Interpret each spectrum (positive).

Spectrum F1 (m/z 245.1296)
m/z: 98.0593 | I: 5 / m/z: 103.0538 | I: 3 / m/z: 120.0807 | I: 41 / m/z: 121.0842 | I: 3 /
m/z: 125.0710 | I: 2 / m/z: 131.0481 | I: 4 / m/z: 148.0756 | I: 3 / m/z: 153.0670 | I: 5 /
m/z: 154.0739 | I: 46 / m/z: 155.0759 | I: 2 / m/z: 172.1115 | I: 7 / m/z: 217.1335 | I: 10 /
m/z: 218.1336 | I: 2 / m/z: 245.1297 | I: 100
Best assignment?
Ion formula C14H17N2O2+; adduct and structure open. Class: Carboxylic acids and derivatives. Eluted at 2.5 min.
Fragment ions: m/z 98.0593 C5H8NO+ | m/z 103.0538 C8H7+ | m/z 120.0807 C8H10N+ | m/z 125.0710 C6H9N2O+ | m/z 131.0481 C9H7O+ | m/z 148.0756 C9H10NO+ (C5H7NO lost) | m/z 153.0670 C7H9N2O2+ (C7H8 lost) | m/z 172.1115 C12H14N+ (C2H3NO2 lost) | m/z 217.1335 C13H17N2O+ (CO lost) | m/z 245.1297 C14H17N2O2+ precursor

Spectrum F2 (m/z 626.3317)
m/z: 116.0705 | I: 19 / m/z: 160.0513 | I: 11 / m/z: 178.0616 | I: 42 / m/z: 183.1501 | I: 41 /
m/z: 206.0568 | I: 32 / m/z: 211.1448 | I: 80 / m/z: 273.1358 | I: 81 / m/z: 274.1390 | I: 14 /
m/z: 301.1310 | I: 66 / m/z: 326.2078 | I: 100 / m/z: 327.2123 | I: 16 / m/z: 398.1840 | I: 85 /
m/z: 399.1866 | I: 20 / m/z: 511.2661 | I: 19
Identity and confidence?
Likely formula C31H43N7O7 ([M+H]+, ion C31H44N7O7+). Class: Carboxylic acids and derivatives. Eluted at 3.2 min.
Fragment ions: m/z 116.0705 C5H10NO2+ | m/z 160.0513 C8H6N3O+ | m/z 178.0616 C8H8N3O2+ | m/z 183.1501 C10H19N2O+ | m/z 206.0568 C9H8N3O3+ | m/z 211.1448 C11H19N2O2+ | m/z 398.1840 C20H24N5O4+

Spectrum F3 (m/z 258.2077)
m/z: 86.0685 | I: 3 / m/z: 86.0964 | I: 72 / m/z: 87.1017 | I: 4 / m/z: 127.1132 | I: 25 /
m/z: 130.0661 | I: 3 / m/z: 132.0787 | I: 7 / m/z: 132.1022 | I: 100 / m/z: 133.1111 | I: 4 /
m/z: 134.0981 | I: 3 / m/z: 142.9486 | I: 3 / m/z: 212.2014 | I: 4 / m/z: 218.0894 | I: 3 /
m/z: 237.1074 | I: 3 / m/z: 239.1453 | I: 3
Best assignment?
Likely formula C14H27NO3 ([M+H]+, ion C14H28NO3+). Class: Carboxylic acids and derivatives. Eluted at 3.8 min.
Candidates for C14H27NO3 [M+H]+, with the chance of each: Leu-C8:0, CCCCCCCC(=O)NC(CC(C)C)C(=O)O: 0.14 | 3-methyl-2-(octanoylamino)pentanoic acid, CCCCCCCC(=O)NC(C(=O)O)C(C)CC (in silico): 0.06 | not listed: 0.80
Fragment ions: m/z 86.0964 C5H12N+ | m/z 127.1132 C8H15O+ | m/z 132.1022 C6H14NO2+

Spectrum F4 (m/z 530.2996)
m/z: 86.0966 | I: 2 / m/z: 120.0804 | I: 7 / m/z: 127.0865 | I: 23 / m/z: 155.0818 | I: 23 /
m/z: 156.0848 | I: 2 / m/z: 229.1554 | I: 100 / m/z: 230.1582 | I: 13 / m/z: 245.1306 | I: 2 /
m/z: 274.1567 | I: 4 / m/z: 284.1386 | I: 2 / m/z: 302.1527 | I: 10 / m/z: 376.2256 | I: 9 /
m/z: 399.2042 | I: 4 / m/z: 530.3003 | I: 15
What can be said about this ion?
Likely formula C27H39N5O6 ([M+H]+, ion C27H40N5O6+). Eluted at 2.7 min.
Candidates for C27H39N5O6 [M+H]+, with the chance of each: CCC(C)C(NC(=O)C1CCCN1C(=O)C(Cc1ccccc1)NC(=O)C1CCCN1C(=O)CN)C(=O)O: 0.49 | CC(C)CC(NC(=O)C1CCCN1C(=O)C(Cc1ccccc1)NC(=O)C1CCCN1C(=O)CN)C(=O)O: 0.21 | not listed: 0.30
Fragment ions: m/z 120.0804 C8H10N+ | m/z 127.0865 C6H11N2O+ | m/z 155.0818 C7H11N2O2+ | m/z 229.1554 C11H21N2O3+ | m/z 302.1527 C16H20N3O3+ | m/z 530.3003 C27H40N5O6+ precursor

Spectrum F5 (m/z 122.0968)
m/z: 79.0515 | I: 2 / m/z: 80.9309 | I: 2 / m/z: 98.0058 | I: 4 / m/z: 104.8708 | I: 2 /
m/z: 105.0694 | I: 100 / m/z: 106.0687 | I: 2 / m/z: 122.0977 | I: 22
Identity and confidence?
Ion formula C8H12N+; adduct and structure open. Eluted at 6.0 min.
Fragment ions: m/z 105.0694 C8H9+ (NH3 lost) | m/z 122.0977 C8H12N+ precursor

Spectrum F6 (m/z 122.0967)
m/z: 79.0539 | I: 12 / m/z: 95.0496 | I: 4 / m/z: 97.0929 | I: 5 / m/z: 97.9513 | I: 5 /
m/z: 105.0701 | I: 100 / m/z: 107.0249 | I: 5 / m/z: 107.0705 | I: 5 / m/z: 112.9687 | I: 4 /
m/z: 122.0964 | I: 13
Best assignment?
Ion formula C8H12N+; adduct and structure open. Class: Benzene and substituted derivatives. Eluted at 4.3 min.
Fragment ions: m/z 79.0539 C6H7+ (C2H5N lost) | m/z 105.0701 C8H9+ (NH3 lost) | m/z 122.0964 C8H12N+ precursor

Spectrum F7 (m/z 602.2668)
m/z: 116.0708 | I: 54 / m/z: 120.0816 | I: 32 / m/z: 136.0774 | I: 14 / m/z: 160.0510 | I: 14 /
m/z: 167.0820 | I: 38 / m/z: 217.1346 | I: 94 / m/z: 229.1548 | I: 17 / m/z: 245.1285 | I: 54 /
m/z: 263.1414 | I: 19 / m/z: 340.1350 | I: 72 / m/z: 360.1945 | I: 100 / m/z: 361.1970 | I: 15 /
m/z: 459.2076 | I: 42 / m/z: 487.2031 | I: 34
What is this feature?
Likely formula C29H39N5O7S ([M+H]+, ion C29H40N5O7S+). Class: Polypeptides. Eluted at 2.8 min.
Candidates for C29H39N5O7S [M+H]+, with the chance of each: CSCCC(NC(=O)C1CCC(=O)N1)C(=O)N1CCCC1C(=O)NC(Cc1ccccc1)C(=O)N1CCCC1C(=O)O (in silico): 0.21 | not listed: 0.79
Fragment ions: m/z 116.0708 C5H10NO2+ | m/z 120.0816 C8H10N+ | m/z 160.0510 C8H6N3O+ | m/z 167.0820 C8H11N2O2+ | m/z 229.1548 C11H21N2O3+ | m/z 245.1285 C14H17N2O2+ | m/z 487.2031 C24H31N4O5S+

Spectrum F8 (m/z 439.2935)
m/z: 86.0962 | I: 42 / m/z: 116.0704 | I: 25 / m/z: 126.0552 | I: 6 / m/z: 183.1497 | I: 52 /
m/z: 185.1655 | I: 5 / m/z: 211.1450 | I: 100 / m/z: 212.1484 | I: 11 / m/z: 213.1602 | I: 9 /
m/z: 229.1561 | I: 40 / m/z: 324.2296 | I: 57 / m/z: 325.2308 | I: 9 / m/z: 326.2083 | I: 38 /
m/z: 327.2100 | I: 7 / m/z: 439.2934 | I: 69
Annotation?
Likely formula C22H38N4O5 ([M+H]+, ion C22H39N4O5+). Class: Polypeptides. Eluted at 2.6 min.
Candidates for C22H38N4O5 [M+H]+, with the chance of each: CC(C)CC(N)C(=O)N1CCCC1C(=O)NC(CC(C)C)C(=O)N1CCCC1C(=O)O (in silico): 0.07 | CCC(C)C(N)C(=O)N1CCCC1C(=O)NC(CC(C)C)C(=O)N1CCCC1C(=O)O (in silico): 0.04 | CCC(C)C(NC(=O)C1CCCN1C(=O)C(N)CC(C)C)C(=O)N1CCCC1C(=O)O (in silico): 0.03 | not listed: 0.86
Fragment ions: m/z 86.0962 C5H12N+ | m/z 116.0704 C5H10NO2+ | m/z 126.0552 C6H8NO2+ | m/z 183.1497 C10H19N2O+ | m/z 185.1655 C10H21N2O+ | m/z 211.1450 C11H19N2O2+ | m/z 213.1602 C11H21N2O2+ | m/z 324.2296 C17H30N3O3+ | m/z 439.2934 C22H39N4O5+ precursor

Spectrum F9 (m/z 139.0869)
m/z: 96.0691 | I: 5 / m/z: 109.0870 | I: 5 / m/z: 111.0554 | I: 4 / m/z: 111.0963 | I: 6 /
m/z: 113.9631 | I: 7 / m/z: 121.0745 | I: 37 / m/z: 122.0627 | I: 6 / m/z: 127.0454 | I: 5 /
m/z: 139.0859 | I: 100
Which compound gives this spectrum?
Likely formula C7H10N2O ([M+H]+, ion C7H11N2O+). Eluted at 3.3 min.
Candidates for C7H10N2O [M+H]+, with the chance of each: 2-(1-aminoethylidene)-3-iminocyclopentan-1-one, CC(N)=C1C(=N)CCC1=O: 0.12 | (4-amino-5-methyl-3-pyridinyl)methanol, Cc1cncc(CO)c1N: 0.05 | not listed: 0.83
Fragment ions: m/z 111.0554 C5H7N2O+ (C2H4 lost) | m/z 121.0745 C7H9N2+ (H2O lost) | m/z 139.0859 C7H11N2O+ precursor

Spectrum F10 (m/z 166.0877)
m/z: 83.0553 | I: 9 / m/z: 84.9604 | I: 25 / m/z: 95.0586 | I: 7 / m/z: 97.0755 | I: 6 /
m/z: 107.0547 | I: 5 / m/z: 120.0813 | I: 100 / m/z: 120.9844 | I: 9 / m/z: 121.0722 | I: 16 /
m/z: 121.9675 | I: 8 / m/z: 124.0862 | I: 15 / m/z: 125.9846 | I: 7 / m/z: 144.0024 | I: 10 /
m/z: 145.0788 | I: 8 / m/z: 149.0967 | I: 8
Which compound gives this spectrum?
Likely formula C9H11NO2 ([M+H]+, ion C9H12NO2+). Eluted at 5.9 min.
Candidates for C9H11NO2 [M+H]+, with the chance of each: Phenylalanine, NC(Cc1ccccc1)C(=O)O: 0.22 | not listed: 0.78
Fragment ions: m/z 120.0813 C8H10N+ (CH2O2 lost)

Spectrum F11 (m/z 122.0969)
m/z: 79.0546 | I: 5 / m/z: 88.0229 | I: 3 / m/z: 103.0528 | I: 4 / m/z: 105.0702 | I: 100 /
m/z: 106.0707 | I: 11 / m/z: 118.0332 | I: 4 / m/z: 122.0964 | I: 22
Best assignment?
Ion formula C8H12N+; adduct and structure open. Class: Benzene and substituted derivatives. Eluted at 4.3 min.
Fragment ions: m/z 79.0546 C6H7+ (C2H5N lost) | m/z 105.0702 C8H9+ (NH3 lost) | m/z 122.0964 C8H12N+ precursor

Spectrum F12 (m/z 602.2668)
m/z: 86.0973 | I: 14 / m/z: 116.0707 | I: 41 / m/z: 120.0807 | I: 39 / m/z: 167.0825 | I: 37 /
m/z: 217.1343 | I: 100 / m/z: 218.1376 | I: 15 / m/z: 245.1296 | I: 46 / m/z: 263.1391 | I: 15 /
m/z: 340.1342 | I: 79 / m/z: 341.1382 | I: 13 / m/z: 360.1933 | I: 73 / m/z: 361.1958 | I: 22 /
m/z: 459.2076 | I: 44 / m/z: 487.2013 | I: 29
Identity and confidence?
Likely formula C29H39N5O7S ([M+H]+, ion C29H40N5O7S+). Class: Polypeptides. Eluted at 2.8 min.
Candidates for C29H39N5O7S [M+H]+, with the chance of each: CSCCC(NC(=O)C1CCC(=O)N1)C(=O)N1CCCC1C(=O)NC(Cc1ccccc1)C(=O)N1CCCC1C(=O)O (in silico): 0.21 | not listed: 0.79
Fragment ions: m/z 86.0973 C5H12N+ | m/z 116.0707 C5H10NO2+ | m/z 120.0807 C8H10N+ | m/z 167.0825 C8H11N2O2+ | m/z 217.1343 C13H17N2O+ | m/z 263.1391 C14H19N2O3+

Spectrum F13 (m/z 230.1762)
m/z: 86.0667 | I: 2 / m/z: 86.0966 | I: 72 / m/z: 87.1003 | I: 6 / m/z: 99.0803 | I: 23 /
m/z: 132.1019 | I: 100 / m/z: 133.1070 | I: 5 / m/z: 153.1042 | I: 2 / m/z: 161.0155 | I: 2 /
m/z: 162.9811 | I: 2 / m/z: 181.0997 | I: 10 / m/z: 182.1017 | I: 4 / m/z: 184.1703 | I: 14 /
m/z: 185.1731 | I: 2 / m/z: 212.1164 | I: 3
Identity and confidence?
Likely formula C12H23NO3 ([M+H]+, ion C12H24NO3+). Class: Carboxylic acids and derivatives. Eluted at 3.2 min.
Fragment ions: m/z 86.0966 C5H12N+ | m/z 99.0803 C6H11O+ | m/z 132.1019 C6H14NO2+ (C6H10O lost) | m/z 184.1703 C11H22NO+ (CH2O2 lost)

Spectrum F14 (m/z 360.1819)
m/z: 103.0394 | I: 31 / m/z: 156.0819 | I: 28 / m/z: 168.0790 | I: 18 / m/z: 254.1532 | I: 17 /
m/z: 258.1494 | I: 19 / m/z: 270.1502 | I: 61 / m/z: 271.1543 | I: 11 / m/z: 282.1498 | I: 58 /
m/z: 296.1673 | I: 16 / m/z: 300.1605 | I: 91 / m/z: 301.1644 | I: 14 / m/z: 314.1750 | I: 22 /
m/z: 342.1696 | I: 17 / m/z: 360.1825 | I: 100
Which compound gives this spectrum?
Likely formula C20H25NO5 ([M+H]+, ion C20H26NO5+). Eluted at 3.2 min.
Fragment ions: m/z 103.0394 C4H7O3+ | m/z 156.0819 C11H10N+ | m/z 168.0790 C12H10N+ | m/z 254.1532 C17H20NO+ | m/z 258.1494 C16H20NO2+ | m/z 270.1502 C17H20NO2+ (C3H6O3 lost) | m/z 282.1498 C18H20NO2+ (C2H6O3 lost) | m/z 296.1673 C19H22NO2+ (CH2O2 + H2O lost) | m/z 300.1605 C18H22NO3+ (C2H4O2 lost) | m/z 314.1750 C19H24NO3+ (CH2O2 lost) | m/z 342.1696 C20H24NO4+ (H2O lost) | m/z 360.1825 C20H26NO5+ precursor

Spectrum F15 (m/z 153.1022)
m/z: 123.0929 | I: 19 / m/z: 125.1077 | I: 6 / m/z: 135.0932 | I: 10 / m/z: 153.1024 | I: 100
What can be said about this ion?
Likely formula C8H12N2O ([M+H]+, ion C8H13N2O+). Eluted at 3.4 min.
Candidates for C8H12N2O [M+H]+, with the chance of each: CCc1cncc(CCO)n1 (in silico): 0.10 | Cc1cnc(CCO)c(C)n1 (in silico): 0.04 | CCc1cnc(CCO)cn1 (in silico): 0.04 | not listed: 0.82
Fragment ions: m/z 123.0929 C7H11N2+ (CH2O lost) | m/z 125.1077 C7H13N2+ (CO lost) | m/z 135.0932 C8H11N2+ (H2O lost) | m/z 153.1024 C8H13N2O+ precursor

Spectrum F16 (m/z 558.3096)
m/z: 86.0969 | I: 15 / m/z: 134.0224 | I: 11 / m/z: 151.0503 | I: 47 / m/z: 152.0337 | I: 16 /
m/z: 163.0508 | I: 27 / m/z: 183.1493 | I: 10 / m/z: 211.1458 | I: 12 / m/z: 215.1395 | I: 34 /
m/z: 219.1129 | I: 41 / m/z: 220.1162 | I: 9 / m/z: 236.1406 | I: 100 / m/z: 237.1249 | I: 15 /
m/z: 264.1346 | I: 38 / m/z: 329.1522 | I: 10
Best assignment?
Unassigned. Eluted at 3.0 min.

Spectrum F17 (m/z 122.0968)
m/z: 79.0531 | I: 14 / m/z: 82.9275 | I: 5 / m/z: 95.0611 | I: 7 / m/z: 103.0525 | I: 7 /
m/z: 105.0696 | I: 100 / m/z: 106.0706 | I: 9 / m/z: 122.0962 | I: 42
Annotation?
Ion formula C8H12N+; adduct and structure open. Eluted at 3.3 min.
Fragment ions: m/z 79.0531 C6H7+ (C2H5N lost) | m/z 105.0696 C8H9+ (NH3 lost) | m/z 122.0962 C8H12N+ precursor

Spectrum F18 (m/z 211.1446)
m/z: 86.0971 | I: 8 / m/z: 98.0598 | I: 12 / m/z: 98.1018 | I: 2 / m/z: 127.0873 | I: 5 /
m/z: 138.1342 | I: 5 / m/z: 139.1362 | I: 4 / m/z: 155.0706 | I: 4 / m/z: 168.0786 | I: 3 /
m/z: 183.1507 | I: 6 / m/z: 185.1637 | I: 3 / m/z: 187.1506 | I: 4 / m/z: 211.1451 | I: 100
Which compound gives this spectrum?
Likely formula C11H18N2O2 ([M+H]+, ion C11H19N2O2+). Class: Carboxylic acids and derivatives. Eluted at 7.8 min.
Candidates for C11H18N2O2 [M+H]+, with the chance of each: Cyclo(proline-leucine), CC(C)CC1NC(=O)C2CCCN2C1=O: 0.34 | CCCCC1NC(=O)C2CCCN2C1=O: 0.04 | not listed: 0.62
Fragment ions: m/z 86.0971 C5H12N+ | m/z 98.0598 C5H8NO+ | m/z 127.0873 C6H11N2O+ (C5H8O lost) | m/z 183.1507 C10H19N2O+ (CO lost) | m/z 211.1451 C11H19N2O2+ precursor

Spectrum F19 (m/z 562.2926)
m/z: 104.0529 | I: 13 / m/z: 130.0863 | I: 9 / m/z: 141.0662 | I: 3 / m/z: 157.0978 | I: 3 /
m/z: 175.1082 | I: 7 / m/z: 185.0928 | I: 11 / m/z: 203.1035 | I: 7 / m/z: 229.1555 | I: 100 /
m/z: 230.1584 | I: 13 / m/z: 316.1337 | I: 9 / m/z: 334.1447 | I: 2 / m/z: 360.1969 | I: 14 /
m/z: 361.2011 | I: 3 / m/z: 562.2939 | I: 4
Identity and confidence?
Likely formula C24H43N5O8S ([M+H]+, ion C24H44N5O8S+). Eluted at 2.5 min.
Fragment ions: m/z 104.0529 C4H10NS+ | m/z 130.0863 C6H12NO2+ | m/z 175.1082 C7H15N2O3+ | m/z 185.0928 C8H13N2O3+ | m/z 203.1035 C8H15N2O4+ | m/z 229.1555 C11H21N2O3+ | m/z 316.1337 C13H22N3O4S+ | m/z 562.2939 C24H44N5O8S+ precursor

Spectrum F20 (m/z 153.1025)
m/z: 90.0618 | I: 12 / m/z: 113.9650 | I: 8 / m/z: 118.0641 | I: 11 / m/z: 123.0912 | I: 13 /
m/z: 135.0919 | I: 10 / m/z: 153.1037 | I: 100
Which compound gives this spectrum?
Likely formula C8H12N2O ([M+H]+, ion C8H13N2O+). Eluted at 3.4 min.
Candidates for C8H12N2O [M+H]+, with the chance of each: Cc1ccc(NN)cc1CO (in silico): 0.07 | CCc1cncc(CCO)n1 (in silico): 0.03 | CCc1cnc(CCO)cn1 (in silico): 0.03 | not listed: 0.87
Fragment ions: m/z 118.0641 C8H8N+ (H2O + NH3 lost) | m/z 123.0912 C7H11N2+ (CH2O lost) | m/z 135.0919 C8H11N2+ (H2O lost) | m/z 153.1037 C8H13N2O+ precursor

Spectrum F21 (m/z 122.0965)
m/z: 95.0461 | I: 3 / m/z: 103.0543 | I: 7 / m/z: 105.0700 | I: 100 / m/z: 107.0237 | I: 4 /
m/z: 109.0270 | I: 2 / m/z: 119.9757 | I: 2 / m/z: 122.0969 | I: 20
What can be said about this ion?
Ion formula C8H12N+; adduct and structure open. Class: Benzene and substituted derivatives. Eluted at 4.6 min.
Fragment ions: m/z 105.0700 C8H9+ (NH3 lost) | m/z 122.0969 C8H12N+ precursor

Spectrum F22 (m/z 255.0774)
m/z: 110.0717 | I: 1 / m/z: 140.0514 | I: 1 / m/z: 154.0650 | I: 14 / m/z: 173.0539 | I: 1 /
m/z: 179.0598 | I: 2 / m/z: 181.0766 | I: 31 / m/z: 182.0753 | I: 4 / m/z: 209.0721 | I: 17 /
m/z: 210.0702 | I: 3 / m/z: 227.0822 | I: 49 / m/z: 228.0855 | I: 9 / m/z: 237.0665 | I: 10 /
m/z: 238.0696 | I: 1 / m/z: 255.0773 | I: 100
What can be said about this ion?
Ion formula C14H11N2O3+; adduct and structure open. Eluted at 3.2 min.
Fragment ions: m/z 154.0650 C11H8N+ | m/z 179.0598 C12H7N2+ (C2H4O3 lost) | m/z 181.0766 C12H9N2+ (C2H2O3 lost) | m/z 209.0721 C13H9N2O+ (CH2O2 lost) | m/z 227.0822 C13H11N2O2+ (CO lost) | m/z 237.0665 C14H9N2O2+ (H2O lost) | m/z 255.0773 C14H11N2O3+ precursor

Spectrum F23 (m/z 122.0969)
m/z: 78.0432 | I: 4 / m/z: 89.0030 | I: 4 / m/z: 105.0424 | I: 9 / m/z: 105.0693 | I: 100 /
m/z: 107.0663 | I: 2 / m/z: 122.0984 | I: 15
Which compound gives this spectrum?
Ion formula C8H12N+; adduct and structure open. Class: Benzene and substituted derivatives. Eluted at 5.1 min.
Fragment ions: m/z 105.0693 C8H9+ (NH3 lost)

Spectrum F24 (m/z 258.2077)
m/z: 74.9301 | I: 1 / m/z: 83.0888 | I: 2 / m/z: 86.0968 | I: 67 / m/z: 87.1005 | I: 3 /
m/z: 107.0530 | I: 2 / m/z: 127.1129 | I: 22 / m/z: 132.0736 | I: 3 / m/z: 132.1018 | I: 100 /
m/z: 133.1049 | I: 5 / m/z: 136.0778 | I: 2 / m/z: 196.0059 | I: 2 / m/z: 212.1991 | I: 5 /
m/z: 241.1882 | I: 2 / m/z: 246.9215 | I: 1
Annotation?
Likely formula C14H27NO3 ([M+H]+, ion C14H28NO3+). Class: Carboxylic acids and derivatives. Eluted at 3.8 min.
Candidates for C14H27NO3 [M+H]+, with the chance of each: Leu-C8:0, CCCCCCCC(=O)NC(CC(C)C)C(=O)O: 0.14 | 3-methyl-2-(octanoylamino)pentanoic acid, CCCCCCCC(=O)NC(C(=O)O)C(C)CC (in silico): 0.06 | not listed: 0.80
Fragment ions: m/z 86.0968 C5H12N+ | m/z 127.1129 C8H15O+ | m/z 132.1018 C6H14NO2+ | m/z 212.1991 C13H26NO+ (CH2O2 lost)

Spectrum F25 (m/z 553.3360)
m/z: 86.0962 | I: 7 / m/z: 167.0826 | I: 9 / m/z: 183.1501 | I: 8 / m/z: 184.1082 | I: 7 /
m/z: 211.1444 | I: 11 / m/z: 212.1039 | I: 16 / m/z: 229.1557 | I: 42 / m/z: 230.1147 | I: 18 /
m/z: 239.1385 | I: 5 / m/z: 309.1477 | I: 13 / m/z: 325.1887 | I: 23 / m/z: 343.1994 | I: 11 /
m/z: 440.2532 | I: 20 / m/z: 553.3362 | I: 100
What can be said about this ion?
Likely formula C26H44N6O7 ([M+H]+, ion C26H45N6O7+). Eluted at 2.5 min.
Fragment ions: m/z 86.0962 C5H12N+ | m/z 167.0826 C8H11N2O2+ | m/z 183.1501 C10H19N2O+ | m/z 184.1082 C8H14N3O2+ | m/z 211.1444 C11H19N2O2+ | m/z 212.1039 C9H14N3O3+ | m/z 229.1557 C11H21N2O3+ | m/z 239.1385 C12H19N2O3+ | m/z 325.1887 C15H25N4O4+ | m/z 553.3362 C26H45N6O7+ precursor

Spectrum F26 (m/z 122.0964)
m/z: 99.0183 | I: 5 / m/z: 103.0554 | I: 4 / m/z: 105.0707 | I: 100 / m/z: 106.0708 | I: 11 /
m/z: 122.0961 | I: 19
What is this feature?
Ion formula C8H12N+; adduct and structure open. Class: Benzene and substituted derivatives. Eluted at 4.4 min.
Fragment ions: m/z 105.0707 C8H9+ (NH3 lost) | m/z 122.0961 C8H12N+ precursor

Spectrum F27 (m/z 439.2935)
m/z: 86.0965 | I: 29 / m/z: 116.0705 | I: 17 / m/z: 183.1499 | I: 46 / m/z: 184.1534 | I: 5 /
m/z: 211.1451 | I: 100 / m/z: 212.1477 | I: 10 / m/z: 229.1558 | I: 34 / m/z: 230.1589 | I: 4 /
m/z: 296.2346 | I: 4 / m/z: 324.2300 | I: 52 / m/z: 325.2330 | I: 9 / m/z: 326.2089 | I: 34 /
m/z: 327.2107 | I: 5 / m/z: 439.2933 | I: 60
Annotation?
Likely formula C22H38N4O5 ([M+H]+, ion C22H39N4O5+). Class: Polypeptides. Eluted at 2.6 min.
Candidates for C22H38N4O5 [M+H]+, with the chance of each: CC(C)CC(N)C(=O)N1CCCC1C(=O)NC(CC(C)C)C(=O)N1CCCC1C(=O)O (in silico): 0.07 | CCC(C)C(N)C(=O)N1CCCC1C(=O)NC(CC(C)C)C(=O)N1CCCC1C(=O)O (in silico): 0.04 | CCC(C)C(NC(=O)C1CCCN1C(=O)C(N)CC(C)C)C(=O)N1CCCC1C(=O)O (in silico): 0.03 | not listed: 0.86
Fragment ions: m/z 86.0965 C5H12N+ | m/z 116.0705 C5H10NO2+ | m/z 183.1499 C10H19N2O+ | m/z 211.1451 C11H19N2O2+ | m/z 229.1558 C11H21N2O3+ | m/z 324.2300 C17H30N3O3+ | m/z 439.2933 C22H39N4O5+ precursor

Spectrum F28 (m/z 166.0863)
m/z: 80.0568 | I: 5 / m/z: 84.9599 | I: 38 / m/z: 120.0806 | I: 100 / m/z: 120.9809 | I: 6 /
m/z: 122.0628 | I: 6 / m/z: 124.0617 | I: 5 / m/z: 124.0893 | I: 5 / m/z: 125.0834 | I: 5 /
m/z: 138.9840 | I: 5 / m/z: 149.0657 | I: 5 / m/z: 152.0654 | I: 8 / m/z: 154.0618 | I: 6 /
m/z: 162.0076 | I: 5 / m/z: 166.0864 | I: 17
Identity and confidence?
Likely formula C9H11NO2 ([M+H]+, ion C9H12NO2+). Eluted at 3.8 min.
Candidates for C9H11NO2 [M+H]+, with the chance of each: Phenylalanine, NC(Cc1ccccc1)C(=O)O: 0.11 | not listed: 0.89
Fragment ions: m/z 120.0806 C8H10N+ (CH2O2 lost) | m/z 166.0864 C9H12NO2+ precursor

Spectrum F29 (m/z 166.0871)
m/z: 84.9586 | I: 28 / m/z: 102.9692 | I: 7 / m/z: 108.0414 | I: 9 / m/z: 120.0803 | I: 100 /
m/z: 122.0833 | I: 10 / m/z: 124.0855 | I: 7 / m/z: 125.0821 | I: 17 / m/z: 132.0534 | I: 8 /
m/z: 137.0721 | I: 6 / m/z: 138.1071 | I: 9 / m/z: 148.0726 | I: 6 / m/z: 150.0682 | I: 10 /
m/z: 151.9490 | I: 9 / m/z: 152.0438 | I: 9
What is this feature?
Likely formula C9H11NO2 ([M+H]+, ion C9H12NO2+). Eluted at 5.3 min.
Candidates for C9H11NO2 [M+H]+, with the chance of each: Phenylalanine, NC(Cc1ccccc1)C(=O)O: 0.09 | 2,3,5,6-tetrahydro-1H-indole-2-carboxylic acid, O=C(O)C1CC2=CCCC=C2N1: 0.05 | 4-ethenyl-5-methyl-3,4-dihydropyridine-6-carboxylic acid, C=CC1CC=NC(C(=O)O)=C1C: 0.05 | Atrolactamide, CC(O)(C(N)=O)c1ccccc1: 0.04 | not listed: 0.77
Fragment ions: m/z 120.0803 C8H10N+ (CH2O2 lost)

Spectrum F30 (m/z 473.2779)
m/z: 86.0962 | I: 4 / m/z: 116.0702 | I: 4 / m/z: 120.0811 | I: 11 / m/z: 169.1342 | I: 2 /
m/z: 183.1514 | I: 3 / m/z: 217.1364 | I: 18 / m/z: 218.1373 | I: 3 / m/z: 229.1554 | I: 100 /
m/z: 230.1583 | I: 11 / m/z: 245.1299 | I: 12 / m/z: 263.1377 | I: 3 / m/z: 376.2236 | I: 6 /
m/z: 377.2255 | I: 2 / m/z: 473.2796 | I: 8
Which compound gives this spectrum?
Likely formula C25H36N4O5 ([M+H]+, ion C25H37N4O5+). Class: Polypeptides. Eluted at 2.7 min.
Candidates for C25H36N4O5 [M+H]+, with the chance of each: CCC(C)C(NC(=O)C1CCCN1C(=O)C(Cc1ccccc1)NC(=O)C1CCCN1)C(=O)O (in silico): 0.19 | CC(C)CC(NC(=O)C1CCCN1C(=O)C(Cc1ccccc1)NC(=O)C1CCCN1)C(=O)O (in silico): 0.03 | not listed: 0.78
Fragment ions: m/z 86.0962 C5H12N+ | m/z 120.0811 C8H10N+ | m/z 229.1554 C11H21N2O3+ | m/z 376.2236 C20H30N3O4+ (C5H7NO lost) | m/z 473.2796 C25H37N4O5+ precursor

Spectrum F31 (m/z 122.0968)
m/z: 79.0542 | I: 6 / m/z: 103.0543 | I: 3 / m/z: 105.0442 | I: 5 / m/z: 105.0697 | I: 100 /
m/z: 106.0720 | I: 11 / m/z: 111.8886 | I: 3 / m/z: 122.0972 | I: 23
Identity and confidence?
Ion formula C8H12N+; adduct and structure open. Class: Benzene and substituted derivatives. Eluted at 3.3 min.
Fragment ions: m/z 79.0542 C6H7+ (C2H5N lost) | m/z 105.0697 C8H9+ (NH3 lost) | m/z 122.0972 C8H12N+ precursor

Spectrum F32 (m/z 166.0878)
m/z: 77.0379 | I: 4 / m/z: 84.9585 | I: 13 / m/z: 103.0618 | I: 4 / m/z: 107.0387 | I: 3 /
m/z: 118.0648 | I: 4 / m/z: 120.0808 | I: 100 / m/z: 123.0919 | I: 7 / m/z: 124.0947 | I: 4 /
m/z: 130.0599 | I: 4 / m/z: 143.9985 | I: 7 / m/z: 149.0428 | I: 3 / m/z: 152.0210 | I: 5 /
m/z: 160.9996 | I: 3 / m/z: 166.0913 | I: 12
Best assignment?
Likely formula C9H11NO2 ([M+H]+, ion C9H12NO2+). Eluted at 3.8 min.
Candidates for C9H11NO2 [M+H]+, with the chance of each: Phenylalanine, NC(Cc1ccccc1)C(=O)O: 0.15 | not listed: 0.85
Fragment ions: m/z 120.0808 C8H10N+ (CH2O2 lost)

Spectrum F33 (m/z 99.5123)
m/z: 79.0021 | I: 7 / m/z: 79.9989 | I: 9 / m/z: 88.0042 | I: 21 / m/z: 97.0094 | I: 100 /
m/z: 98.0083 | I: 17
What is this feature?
No annotation. Eluted at 7.1 min.

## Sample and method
Source given for the study: Escherichia coli
Acquired on: maXis 4G
Sample: extract: solid-phase extraction, methanol eluate; medium: tryptic soy broth; material: culture supernatant
Project: AMG Bloom Attack
MassIVE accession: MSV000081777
